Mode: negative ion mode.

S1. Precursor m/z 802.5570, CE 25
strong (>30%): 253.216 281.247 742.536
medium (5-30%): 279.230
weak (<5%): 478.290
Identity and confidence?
Fragments are those of a phosphatidylcholine. Mass fits PC 16:1_18:1, C42H80NO8P, as [M+HCOO]-. Observed at 544 s.
Annotated peaks: 253.216 C16H29O2-; 279.230 C18H31O2-; 281.247 C18H33O2-; 478.290 C23H45NO7P-; 742.536 C41H77NO8P- (C2H4O2 lost)

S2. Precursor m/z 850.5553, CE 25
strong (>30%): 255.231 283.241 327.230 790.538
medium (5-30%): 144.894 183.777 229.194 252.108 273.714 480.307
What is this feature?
PC 16:0_22:6, C46H80NO8P, [M+HCOO]-; phosphatidylcholine by its class-specific fragments. Observed at 540 s.
Annotated peaks: 229.194 C17H25-; 255.231 C16H31O2-; 283.241 C21H31-; 327.230 C22H31O2-

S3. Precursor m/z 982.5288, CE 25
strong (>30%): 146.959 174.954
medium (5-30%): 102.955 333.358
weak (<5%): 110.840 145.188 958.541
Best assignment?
No annotation. Observed at 548 s.

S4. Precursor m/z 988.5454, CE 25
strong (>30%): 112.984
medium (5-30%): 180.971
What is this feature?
No annotation. Observed at 549 s.

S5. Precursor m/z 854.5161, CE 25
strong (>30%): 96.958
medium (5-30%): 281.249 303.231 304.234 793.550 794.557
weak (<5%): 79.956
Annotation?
Not annotated. Observed at 554 s.

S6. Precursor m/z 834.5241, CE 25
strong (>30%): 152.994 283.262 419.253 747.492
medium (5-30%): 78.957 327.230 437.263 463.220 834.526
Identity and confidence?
Lipid: PS 18:0_22:6 (C46H78NO10P, [M-H]-). Chain lengths come from the fragments; sn-positions and double-bond positions are open. Observed at 547 s.
Annotated peaks: 152.994 C3H6O5P-; 283.262 C18H35O2-; 327.230 C22H31O2-; 419.253 C21H40O6P-; 437.263 C21H42O7P-; 747.492 C43H72O8P- (C3H5NO2 lost); 834.526 C46H77NO10P- precursor

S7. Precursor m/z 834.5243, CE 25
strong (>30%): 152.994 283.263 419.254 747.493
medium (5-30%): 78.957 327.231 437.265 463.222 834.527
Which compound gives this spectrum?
phosphatidylserine; PS 18:0_22:6; C46H78NO10P; [M-H]-. Observed at 540 s.
Annotated peaks: 152.994 C3H6O5P-; 283.263 C18H35O2-; 327.231 C22H31O2-; 419.254 C21H40O6P-; 437.265 C21H42O7P-; 463.222 C25H36O6P-; 747.493 C43H72O8P- (C3H5NO2 lost); 834.527 C46H77NO10P- precursor

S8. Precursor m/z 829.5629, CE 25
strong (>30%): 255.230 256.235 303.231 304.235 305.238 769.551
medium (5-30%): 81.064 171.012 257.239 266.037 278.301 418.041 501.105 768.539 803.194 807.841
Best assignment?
Unassigned. Observed at 549 s.

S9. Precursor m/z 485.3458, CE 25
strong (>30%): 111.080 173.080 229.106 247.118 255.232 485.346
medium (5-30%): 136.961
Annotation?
Ion formula C27H49O7-; adduct and structure open. Likely class: Glycerolipids. Observed at 543 s.
Annotated peaks: 111.080 C7H11O-; 173.080 C8H13O4-; 229.106 C11H17O5-; 247.118 C11H19O6-; 255.232 C16H31O2-; 485.346 C27H49O7- precursor

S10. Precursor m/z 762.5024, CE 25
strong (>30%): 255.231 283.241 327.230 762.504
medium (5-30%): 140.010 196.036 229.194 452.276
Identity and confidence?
Head-group and chain ions give phosphatidylethanolamine: PE 16:0_22:6, C43H74NO8P, [M-H]-. Chain lengths come from the fragments; sn-positions and double-bond positions are open. Observed at 551 s.
Annotated peaks: 140.010 C2H7NO4P-; 196.036 C5H11NO5P-; 229.194 C17H25-; 255.231 C16H31O2-; 283.241 C21H31-; 327.230 C22H31O2-; 762.504 C43H73NO8P- precursor

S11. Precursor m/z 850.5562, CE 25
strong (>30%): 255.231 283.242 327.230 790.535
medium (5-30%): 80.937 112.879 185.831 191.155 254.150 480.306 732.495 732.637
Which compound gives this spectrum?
Level 3: PC 16:0_22:6 | C46H80NO8P | [M+HCOO]-. Chain lengths come from the fragments; sn-positions and double-bond positions are open. Observed at 547 s.
Annotated peaks: 254.150 C10H25NO4P-; 255.231 C16H31O2-; 283.242 C21H31-; 327.230 C22H31O2-; 480.306 C23H47NO7P-; 790.535 C45H77NO8P- (C2H4O2 lost)

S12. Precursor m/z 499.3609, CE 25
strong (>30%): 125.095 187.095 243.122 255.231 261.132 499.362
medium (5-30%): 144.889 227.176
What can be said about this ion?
Ion formula C28H51O7-; adduct and structure open. Likely class: Glycerolipids. Observed at 538 s.
Annotated peaks: 125.095 C8H13O-; 187.095 C9H15O4-; 243.122 C12H19O5-; 255.231 C16H31O2-; 261.132 C12H21O6-; 499.362 C28H51O7- precursor

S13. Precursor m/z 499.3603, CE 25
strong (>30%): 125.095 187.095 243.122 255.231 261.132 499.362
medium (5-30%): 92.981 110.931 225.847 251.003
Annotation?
Ion formula C28H51O7-; adduct and structure open. Likely class: Glycerolipids. Observed at 545 s.
Annotated peaks: 187.095 C9H15O4-; 243.122 C12H19O5-; 255.231 C16H31O2-; 261.132 C12H21O6-; 499.362 C28H51O7- precursor

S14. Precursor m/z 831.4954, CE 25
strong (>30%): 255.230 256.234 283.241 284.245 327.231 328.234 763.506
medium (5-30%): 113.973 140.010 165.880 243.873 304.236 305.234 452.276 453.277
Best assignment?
No confident match or formula. Observed at 544 s.

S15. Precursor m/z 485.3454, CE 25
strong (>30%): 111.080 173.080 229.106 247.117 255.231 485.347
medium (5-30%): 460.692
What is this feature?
Ion formula C27H49O7-; adduct and structure open. Likely class: Glycerolipids. Observed at 554 s.
Annotated peaks: 111.080 C7H11O-; 173.080 C8H13O4-; 229.106 C11H17O5-; 247.117 C11H19O6-; 255.231 C16H31O2-; 485.347 C27H49O7- precursor

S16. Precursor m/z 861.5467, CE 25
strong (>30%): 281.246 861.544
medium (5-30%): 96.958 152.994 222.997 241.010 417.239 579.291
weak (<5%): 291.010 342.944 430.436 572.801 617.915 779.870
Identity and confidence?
Fragments are those of a phosphatidylinositol. Mass fits PI 18:1_18:1, C45H83O13P, as [M-H]-. Observed at 542 s.
Annotated peaks: 152.994 C3H6O5P-; 241.010 C6H10O8P-; 281.246 C18H33O2-; 291.010 C6H12O11P-; 417.239 C21H38O6P-; 579.291 C27H48O11P-; 861.544 C45H82O13P- precursor

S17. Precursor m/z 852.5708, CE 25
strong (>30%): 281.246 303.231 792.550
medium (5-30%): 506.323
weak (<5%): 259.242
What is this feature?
phosphatidylcholine; PC 18:1_20:4; C46H82NO8P; [M+HCOO]-. Observed at 553 s.
Annotated peaks: 259.242 C19H31-; 281.246 C18H33O2-; 303.231 C20H31O2-; 792.550 C45H79NO8P- (C2H4O2 lost)

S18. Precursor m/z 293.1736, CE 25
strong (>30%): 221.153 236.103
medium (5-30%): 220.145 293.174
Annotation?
Ion C17H25O4-, likely [M-H]- of C17H26O4; structure open. Observed at 548 s.
Chance of each structure for C17H26O4 [M-H]-: CC(C)(C)C1=CC(O)(CCC(=O)O)C=C(C(C)(C)C)C1=O: 0.37; CCOC(=O)C1=CC(O)(C(C)(C)C)C(=O)C(C(C)(C)C)=C1: 0.04; (3,5-ditert-butyl-4-hydroxyphenyl) 3-hydroxypropanoate, CC(C)(C)c1cc(OC(=O)CCO)cc(C(C)(C)C)c1O: 0.04; other: 0.55
Annotated peaks: 220.145 C14H20O2-•; 221.153 C14H21O2- (C3H4O2 lost); 236.103 C13H16O4-•; 293.174 C17H25O4- precursor

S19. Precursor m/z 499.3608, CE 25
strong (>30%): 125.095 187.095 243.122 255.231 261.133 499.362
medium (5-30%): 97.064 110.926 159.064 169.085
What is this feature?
Ion formula C28H51O7-; adduct and structure open. Likely class: Glycerolipids. Observed at 553 s.
Annotated peaks: 125.095 C8H13O-; 159.064 C7H11O4-; 169.085 C9H13O3-; 187.095 C9H15O4-; 243.122 C12H19O5-; 255.231 C16H31O2-; 261.133 C12H21O6-; 499.362 C28H51O7- precursor

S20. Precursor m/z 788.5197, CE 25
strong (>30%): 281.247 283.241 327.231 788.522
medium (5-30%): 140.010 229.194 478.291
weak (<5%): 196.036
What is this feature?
[M-H]- of PE 18:1_22:6, C45H76NO8P (rule-based lipid annotation). Observed at 544 s.
Annotated peaks: 140.010 C2H7NO4P-; 196.036 C5H11NO5P-; 229.194 C17H25-; 281.247 C18H33O2-; 283.241 C21H31-; 327.231 C22H31O2-; 478.291 C23H45NO7P-; 788.522 C45H75NO8P- precursor

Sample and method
Species: Mus musculus
Instrument: Thermo Q Exactive Plus Orbitrap
Genotype: LBP overexpression knock-in (LBP KI/KI)
Time: 16 weeks
Method: negative mode, reversed phase C18
Material: liver
Treatment: high-fat diet
Run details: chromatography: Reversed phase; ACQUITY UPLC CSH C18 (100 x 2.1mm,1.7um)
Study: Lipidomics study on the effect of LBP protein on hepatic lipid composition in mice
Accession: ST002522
